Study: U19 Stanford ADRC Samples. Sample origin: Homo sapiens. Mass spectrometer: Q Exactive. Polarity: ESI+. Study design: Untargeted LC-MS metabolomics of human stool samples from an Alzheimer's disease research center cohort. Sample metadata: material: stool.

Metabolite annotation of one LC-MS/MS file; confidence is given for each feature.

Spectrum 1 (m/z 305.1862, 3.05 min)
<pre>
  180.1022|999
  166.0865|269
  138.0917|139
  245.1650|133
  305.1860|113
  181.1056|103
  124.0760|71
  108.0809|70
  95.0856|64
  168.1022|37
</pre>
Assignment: The ion is C17H25N2O3+.
Assigned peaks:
  305.1860 C17H25N2O3+ precursor
  245.1650 C15H21N2O+ (C2H4O2 lost)
  180.1022 C10H14NO2+
  166.0865 C9H12NO2+
  138.0917 C8H12NO+
  124.0760 C7H10NO+
  108.0809 C7H10N+
  95.0856 C7H11+

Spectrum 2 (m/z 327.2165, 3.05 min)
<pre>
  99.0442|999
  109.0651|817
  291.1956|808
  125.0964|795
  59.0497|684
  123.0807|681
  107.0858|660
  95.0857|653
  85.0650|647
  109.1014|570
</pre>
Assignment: The ion is C18H31O5+.
Assigned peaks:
  291.1956 C18H27O3+ (2 H2O lost)
  125.0964 C8H13O+
  123.0807 C8H11O+
  109.1014 C8H13+
  109.0651 C7H9O+
  107.0858 C8H11+
  99.0442 C5H7O2+
  95.0857 C7H11+
  85.0650 C5H9O+
  59.0497 C3H7O+

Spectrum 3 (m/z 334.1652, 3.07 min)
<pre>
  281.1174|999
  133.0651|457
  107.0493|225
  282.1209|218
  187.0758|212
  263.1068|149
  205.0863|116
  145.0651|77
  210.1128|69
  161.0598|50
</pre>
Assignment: C18H24NO5+; most likely C18H20O5 as [M+NH4]+. No structure assigned.
Assigned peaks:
  281.1174 C18H17O3+ (2 H2O + NH3 lost)
  263.1068 C18H15O2+ (H9NO3 lost)
  210.1128 C11H16NO3+
  205.0863 C12H13O3+
  187.0758 C12H11O2+
  161.0598 C10H9O2+
  145.0651 C10H9O+
  133.0651 C9H9O+
  107.0493 C7H7O+

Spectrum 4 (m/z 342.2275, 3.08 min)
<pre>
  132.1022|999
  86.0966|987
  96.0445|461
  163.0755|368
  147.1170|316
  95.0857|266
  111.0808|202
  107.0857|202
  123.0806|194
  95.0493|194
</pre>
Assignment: C18H32NO5+; most likely C18H31NO5 as [M+H]+. No structure assigned. Class: Carboxylic acids and derivatives.
Assigned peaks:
  163.0755 C10H11O2+
  147.1170 C11H15+
  132.1022 C6H14NO2+
  123.0806 C8H11O+
  111.0808 C7H11O+
  107.0857 C8H11+
  96.0445 C5H6NO+
  95.0857 C7H11+
  95.0493 C6H7O+
  86.0966 C5H12N+

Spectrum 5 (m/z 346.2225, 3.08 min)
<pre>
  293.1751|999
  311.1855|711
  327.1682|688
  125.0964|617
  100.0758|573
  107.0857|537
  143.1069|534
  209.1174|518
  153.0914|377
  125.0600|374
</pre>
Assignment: The ion is C17H32NO6+.
Assigned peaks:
  311.1855 C17H27O5+ (H2O + NH3 lost)
  293.1751 C17H25O4+ (2 H2O + NH3 lost)
  153.0914 C9H13O2+
  143.1069 C8H15O2+
  125.0964 C8H13O+
  125.0600 C7H9O2+
  107.0857 C8H11+

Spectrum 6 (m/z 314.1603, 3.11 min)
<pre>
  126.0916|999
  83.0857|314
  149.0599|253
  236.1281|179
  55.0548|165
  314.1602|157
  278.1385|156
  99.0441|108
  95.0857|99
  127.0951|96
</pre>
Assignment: C15H24NO6+; most likely C15H23NO6 as [M+H]+. No structure assigned.
Assigned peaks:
  314.1602 C15H24NO6+ precursor
  278.1385 C15H20NO4+ (2 H2O lost)
  236.1281 C13H18NO3+ (C2H6O3 lost)
  149.0599 C9H9O2+
  126.0916 C7H12NO+
  99.0441 C5H7O2+
  95.0857 C7H11+
  83.0857 C6H11+
  55.0548 C4H7+

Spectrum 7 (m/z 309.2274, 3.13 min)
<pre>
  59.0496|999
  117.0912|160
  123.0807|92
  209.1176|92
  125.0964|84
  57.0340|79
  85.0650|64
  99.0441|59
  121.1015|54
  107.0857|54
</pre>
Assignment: C15H33O6+; most likely C15H32O6 as [M+H]+. No structure assigned. Class: Organooxygen compounds.
Possible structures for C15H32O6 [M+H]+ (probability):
  PPG (5), CC(O)COC(C)COC(C)COC(C)COC(C)CO (0.30)
  CC(O)COCC(C)OC(C)COCC(C)OC(C)CO (0.03)
  not listed (0.67)
Assigned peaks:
  125.0964 C8H13O+
  123.0807 C8H11O+
  121.1015 C9H13+
  117.0912 C6H13O2+
  107.0857 C8H11+
  99.0441 C5H7O2+
  85.0650 C5H9O+
  59.0496 C3H7O+
  57.0340 C3H5O+

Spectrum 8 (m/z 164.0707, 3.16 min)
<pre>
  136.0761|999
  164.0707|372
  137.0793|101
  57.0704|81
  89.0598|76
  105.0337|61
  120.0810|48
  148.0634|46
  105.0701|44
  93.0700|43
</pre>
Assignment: The ion is C9H10NO2+.
Assigned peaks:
  164.0707 C9H10NO2+ precursor
  136.0761 C8H10NO+ (CO lost)
  120.0810 C8H10N+ (CO2 lost)
  105.0701 C8H9+ (CHNO2 lost)
  105.0337 C7H5O+ (C2H5NO lost)
  93.0700 C7H9+ (C2HNO2 lost)

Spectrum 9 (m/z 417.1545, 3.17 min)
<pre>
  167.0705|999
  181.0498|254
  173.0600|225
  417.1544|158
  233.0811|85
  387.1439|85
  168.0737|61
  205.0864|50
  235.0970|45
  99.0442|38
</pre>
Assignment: The ion is C22H25O8+.
Possible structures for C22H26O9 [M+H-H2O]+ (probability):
  Ciwujiatone, COc1cc(C(=O)C2COC(c3cc(OC)c(O)c(OC)c3)C2CO)cc(OC)c1O (0.34)
  not listed (0.66)
Assigned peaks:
  417.1544 C22H25O8+ precursor
  387.1439 C21H23O7+ (CH2O lost)
  235.0970 C13H15O4+
  233.0811 C13H13O4+
  205.0864 C12H13O3+
  181.0498 C9H9O4+
  173.0600 C11H9O2+
  167.0705 C9H11O3+

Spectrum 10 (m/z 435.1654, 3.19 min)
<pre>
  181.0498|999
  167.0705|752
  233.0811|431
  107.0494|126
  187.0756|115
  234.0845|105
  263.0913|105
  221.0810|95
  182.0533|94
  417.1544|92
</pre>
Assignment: C22H27O9+; most likely C22H26O9 as [M+H]+. No structure assigned. Class: Furanoid lignans.
Possible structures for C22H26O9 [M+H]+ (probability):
  Ciwujiatone, COc1cc(C(=O)C2COC(c3cc(OC)c(O)c(OC)c3)C2CO)cc(OC)c1O (0.49)
  not listed (0.51)
Assigned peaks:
  417.1544 C22H25O8+ (H2O lost)
  263.0913 C14H15O5+
  233.0811 C13H13O4+
  221.0810 C12H13O4+
  187.0756 C12H11O2+
  181.0498 C9H9O4+
  167.0705 C9H11O3+
  107.0494 C7H7O+

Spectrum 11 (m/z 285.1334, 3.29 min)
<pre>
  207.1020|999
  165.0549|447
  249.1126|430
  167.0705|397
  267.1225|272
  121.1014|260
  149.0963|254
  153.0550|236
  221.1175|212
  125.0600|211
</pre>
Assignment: C14H21O6+; most likely C14H20O6 as [M+H]+. No structure assigned.
Possible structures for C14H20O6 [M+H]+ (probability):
  Cc1c(CCCC(C)O)oc(CCC(=O)O)c1C(=O)O (0.20)
  not listed (0.80)
Assigned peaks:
  267.1225 C14H19O5+ (H2O lost)
  249.1126 C14H17O4+ (2 H2O lost)
  221.1175 C13H17O3+ (CH2O2 + H2O lost)
  207.1020 C12H15O3+ (C2H6O3 lost)
  167.0705 C9H11O3+
  165.0549 C9H9O3+
  153.0550 C8H9O3+
  149.0963 C10H13O+
  125.0600 C7H9O2+
  121.1014 C9H13+

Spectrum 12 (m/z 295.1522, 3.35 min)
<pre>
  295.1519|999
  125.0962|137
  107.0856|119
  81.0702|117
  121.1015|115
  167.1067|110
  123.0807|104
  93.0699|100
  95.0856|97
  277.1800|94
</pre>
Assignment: The ion is C14H24NaO5+. Another ion of the same compound would help confirm this.
Assigned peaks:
  295.1519 C14H24NaO5+ precursor
  167.1067 C10H15O2+
  125.0962 C8H13O+
  123.0807 C8H11O+
  121.1015 C9H13+
  107.0856 C8H11+
  95.0856 C7H11+
  93.0699 C7H9+
  81.0702 C6H9+

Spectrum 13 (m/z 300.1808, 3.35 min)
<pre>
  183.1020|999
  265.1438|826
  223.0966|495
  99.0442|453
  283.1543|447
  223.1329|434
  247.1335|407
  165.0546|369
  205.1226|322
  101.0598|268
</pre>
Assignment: The ion is C15H26NO5+.
Assigned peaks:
  283.1543 C15H23O5+ (NH3 lost)
  265.1438 C15H21O4+ (H2O + NH3 lost)
  247.1335 C15H19O3+ (2 H2O + NH3 lost)
  223.1329 C13H19O3+ (C2H7NO2 lost)
  223.0966 C12H15O4+ (C3H11NO lost)
  205.1226 C13H17O2+ (C2H9NO3 lost)
  183.1020 C10H15O3+
  165.0546 C9H9O3+
  101.0598 C5H9O2+
  99.0442 C5H7O2+

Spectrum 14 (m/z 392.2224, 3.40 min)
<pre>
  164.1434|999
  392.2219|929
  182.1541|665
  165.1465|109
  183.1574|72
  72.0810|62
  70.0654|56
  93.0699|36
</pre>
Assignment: [M]+ of Trospium (C25H30NO3); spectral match. O=C(OC1CC2CCC(C1)[N+]21CCCC1)C(O)(c1ccccc1)c1ccccc1. Compound class: Benzenoids > Benzene and substituted derivatives.
Assigned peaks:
  392.2219 C25H30NO3+ precursor
  182.1541 C11H20NO+
  164.1434 C11H18N+
  93.0699 C7H9+
  72.0810 C4H10N+
  70.0654 C4H8N+ pyrrolinium (proline/pyrrolidine immonium)

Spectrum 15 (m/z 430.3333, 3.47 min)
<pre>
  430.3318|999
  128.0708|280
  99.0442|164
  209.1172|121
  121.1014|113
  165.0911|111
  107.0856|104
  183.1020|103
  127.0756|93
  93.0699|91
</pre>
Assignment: The ion is C27H44NO3+.
Assigned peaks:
  430.3318 C27H44NO3+ precursor
  209.1172 C12H17O3+
  183.1020 C10H15O3+
  165.0911 C10H13O2+
  128.0708 C6H10NO2+
  127.0756 C7H11O2+
  121.1014 C9H13+
  107.0856 C8H11+
  99.0442 C5H7O2+
  93.0699 C7H9+

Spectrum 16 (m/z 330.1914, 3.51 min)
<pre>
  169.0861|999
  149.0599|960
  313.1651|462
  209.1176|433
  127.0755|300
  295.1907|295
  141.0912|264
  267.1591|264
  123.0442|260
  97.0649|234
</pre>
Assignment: C16H28NO6+; most likely C16H24O6 as [M+NH4]+. No structure assigned.
Assigned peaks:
  313.1651 C16H25O6+ (NH3 lost)
  267.1591 C15H23O4+ (CH5NO2 lost)
  209.1176 C12H17O3+
  169.0861 C9H13O3+
  149.0599 C9H9O2+
  141.0912 C8H13O2+
  127.0755 C7H11O2+
  123.0442 C7H7O2+
  97.0649 C6H9O+

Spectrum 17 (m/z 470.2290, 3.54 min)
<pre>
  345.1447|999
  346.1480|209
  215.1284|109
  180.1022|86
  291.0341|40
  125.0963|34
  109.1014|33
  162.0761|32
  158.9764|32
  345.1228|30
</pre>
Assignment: No confident match or formula.

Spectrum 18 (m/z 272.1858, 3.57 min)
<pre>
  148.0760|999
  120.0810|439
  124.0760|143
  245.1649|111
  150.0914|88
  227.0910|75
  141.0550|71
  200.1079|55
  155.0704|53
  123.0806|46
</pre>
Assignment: The ion is C14H26NO4+.
Assigned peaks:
  155.0704 C8H11O3+
  141.0550 C7H9O3+
  123.0806 C8H11O+

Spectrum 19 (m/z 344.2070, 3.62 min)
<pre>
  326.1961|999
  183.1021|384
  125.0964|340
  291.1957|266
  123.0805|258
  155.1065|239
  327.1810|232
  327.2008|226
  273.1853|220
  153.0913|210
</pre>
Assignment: The ion is C17H30NO6+.
Assigned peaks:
  327.1810 C17H27O6+ (NH3 lost)
  326.1961 C17H28NO5+ (H2O lost)
  183.1021 C10H15O3+
  155.1065 C9H15O2+
  153.0913 C9H13O2+
  125.0964 C8H13O+
  123.0805 C8H11O+

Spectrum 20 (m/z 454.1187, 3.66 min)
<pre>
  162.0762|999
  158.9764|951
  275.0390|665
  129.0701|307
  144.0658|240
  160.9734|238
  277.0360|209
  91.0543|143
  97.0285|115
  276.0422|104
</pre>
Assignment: C22H26Cl2NO5+; most likely C22H25Cl2NO5 as [M+H]+. No structure assigned.
Possible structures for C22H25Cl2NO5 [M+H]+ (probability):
  OCC1OC(NC2CCC(c3ccc(Cl)c(Cl)c3)c3ccccc32)C(O)C(O)C1O (0.11)
  O=C(CNC1CCC(c2ccc(Cl)c(Cl)c2)c2ccccc21)C(O)C(O)C(O)CO (in silico) (0.04)
  not listed (0.85)
Assigned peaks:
  275.0390 C16H13Cl2+
  162.0762 C6H12NO4+
  158.9764 C7H5Cl2+
  144.0658 C6H10NO3+
  129.0701 C10H9+
  97.0285 C5H5O2+
  91.0543 C7H7+

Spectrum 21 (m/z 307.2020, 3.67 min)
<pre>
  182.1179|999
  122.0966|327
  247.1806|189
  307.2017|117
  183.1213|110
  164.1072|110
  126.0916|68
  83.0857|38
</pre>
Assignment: Tentative composition C17H27N2O3+.
Assigned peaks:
  307.2017 C17H27N2O3+ precursor
  247.1806 C15H23N2O+ (C2H4O2 lost)
  182.1179 C10H16NO2+
  164.1072 C10H14NO+
  126.0916 C7H12NO+
  122.0966 C8H12N+

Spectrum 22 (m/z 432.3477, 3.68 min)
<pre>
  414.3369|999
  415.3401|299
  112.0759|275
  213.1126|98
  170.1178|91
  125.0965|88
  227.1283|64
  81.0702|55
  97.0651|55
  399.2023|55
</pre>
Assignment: C27H46NO3+; most likely C27H45NO3 as [M+H]+. No structure assigned. Class: Steroids and steroid derivatives.
Possible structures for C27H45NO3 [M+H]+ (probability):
  CC1CNC2C(C)C3C(CC4C5CCC6CC(O)CCC6(C)C5CCC43C)OC2(O)C1 (0.07)
  Peimine, CC1CCC2N(C1)CC1C3CC4C(CC(O)C5CC(O)CCC54C)C3CCC1C2(C)O (0.05)
  not listed (0.88)
Assigned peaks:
  414.3369 C27H44NO2+ (H2O lost)
  170.1178 C9H16NO2+
  125.0965 C8H13O+
  112.0759 C6H10NO+
  97.0651 C6H9O+
  81.0702 C6H9+

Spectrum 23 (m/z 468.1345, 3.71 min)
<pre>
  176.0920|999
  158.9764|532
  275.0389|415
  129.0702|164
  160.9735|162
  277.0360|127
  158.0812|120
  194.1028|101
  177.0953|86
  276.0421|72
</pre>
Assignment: C23H28Cl2NO5+; most likely C23H27Cl2NO5 as [M+H]+. No structure assigned.
Assigned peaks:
  275.0389 C16H13Cl2+
  194.1028 C7H16NO5+
  176.0920 C7H14NO4+
  158.9764 C7H5Cl2+
  158.0812 C7H12NO3+
  129.0702 C10H9+

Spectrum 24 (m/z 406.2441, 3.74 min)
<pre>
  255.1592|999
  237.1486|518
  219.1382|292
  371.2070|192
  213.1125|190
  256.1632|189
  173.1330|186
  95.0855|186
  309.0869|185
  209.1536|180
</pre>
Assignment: C19H36NO8+; most likely C19H32O8 as [M+NH4]+. No structure assigned.
Assigned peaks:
  371.2070 C19H31O7+ (H2O + NH3 lost)
  255.1592 C14H23O4+
  219.1382 C14H19O2+
  213.1125 C11H17O4+
  209.1536 C13H21O2+
  173.1330 C13H17+
  95.0855 C7H11+

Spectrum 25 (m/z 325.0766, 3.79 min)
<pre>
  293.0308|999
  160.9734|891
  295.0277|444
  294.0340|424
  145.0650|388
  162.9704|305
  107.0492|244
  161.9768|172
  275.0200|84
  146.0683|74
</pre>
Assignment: No annotation.

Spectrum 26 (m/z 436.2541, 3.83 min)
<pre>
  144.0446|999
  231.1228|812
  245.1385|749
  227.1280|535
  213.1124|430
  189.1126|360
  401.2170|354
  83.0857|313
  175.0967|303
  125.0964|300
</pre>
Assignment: The ion is C20H38NO9+. Class: Glycerolipids.
Assigned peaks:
  401.2170 C20H33O8+ (H2O + NH3 lost)
  245.1385 C12H21O5+
  231.1228 C11H19O5+
  227.1280 C12H19O4+
  213.1124 C11H17O4+
  189.1126 C9H17O4+
  175.0967 C8H15O4+
  125.0964 C8H13O+
  83.0857 C6H11+

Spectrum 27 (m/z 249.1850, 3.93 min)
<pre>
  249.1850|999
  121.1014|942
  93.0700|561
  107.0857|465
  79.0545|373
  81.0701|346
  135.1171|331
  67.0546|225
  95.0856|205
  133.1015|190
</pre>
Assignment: The ion is C16H25O2+.
Assigned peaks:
  249.1850 C16H25O2+ precursor
  135.1171 C10H15+
  133.1015 C10H13+
  121.1014 C9H13+
  107.0857 C8H11+
  95.0856 C7H11+
  93.0700 C7H9+
  81.0701 C6H9+
  79.0545 C6H7+
  67.0546 C5H7+

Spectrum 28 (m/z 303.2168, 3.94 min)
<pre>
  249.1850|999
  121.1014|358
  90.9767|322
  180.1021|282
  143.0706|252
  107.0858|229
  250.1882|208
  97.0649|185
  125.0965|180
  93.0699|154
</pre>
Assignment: C16H31O5+; most likely C16H30O5 as [M+H]+. No structure assigned. Class: Fatty Acyls.
Assigned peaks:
  249.1850 C16H25O2+ (3 H2O lost)
  143.0706 C7H11O3+
  125.0965 C8H13O+
  121.1014 C9H13+
  107.0858 C8H11+
  97.0649 C6H9O+
  93.0699 C7H9+

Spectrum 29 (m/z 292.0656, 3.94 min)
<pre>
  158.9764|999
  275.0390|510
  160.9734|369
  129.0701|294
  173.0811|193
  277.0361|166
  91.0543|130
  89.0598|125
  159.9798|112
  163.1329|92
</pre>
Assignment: The ion is C16H16Cl2N+.
Assigned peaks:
  275.0390 C16H13Cl2+ (NH3 lost)
  158.9764 C7H5Cl2+
  129.0701 C10H9+
  91.0543 C7H7+

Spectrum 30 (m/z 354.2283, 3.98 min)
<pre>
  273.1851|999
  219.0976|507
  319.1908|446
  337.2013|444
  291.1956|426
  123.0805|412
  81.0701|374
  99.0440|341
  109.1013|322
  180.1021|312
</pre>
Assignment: The ion is C19H32NO5+.
Assigned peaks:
  337.2013 C19H29O5+ (NH3 lost)
  319.1908 C19H27O4+ (H2O + NH3 lost)
  291.1956 C18H27O3+ (CH5NO2 lost)
  273.1851 C18H25O2+ (CH7NO3 lost)
  180.1021 C10H14NO2+
  123.0805 C8H11O+
  109.1013 C8H13+
  99.0440 C5H7O2+
  81.0701 C6H9+
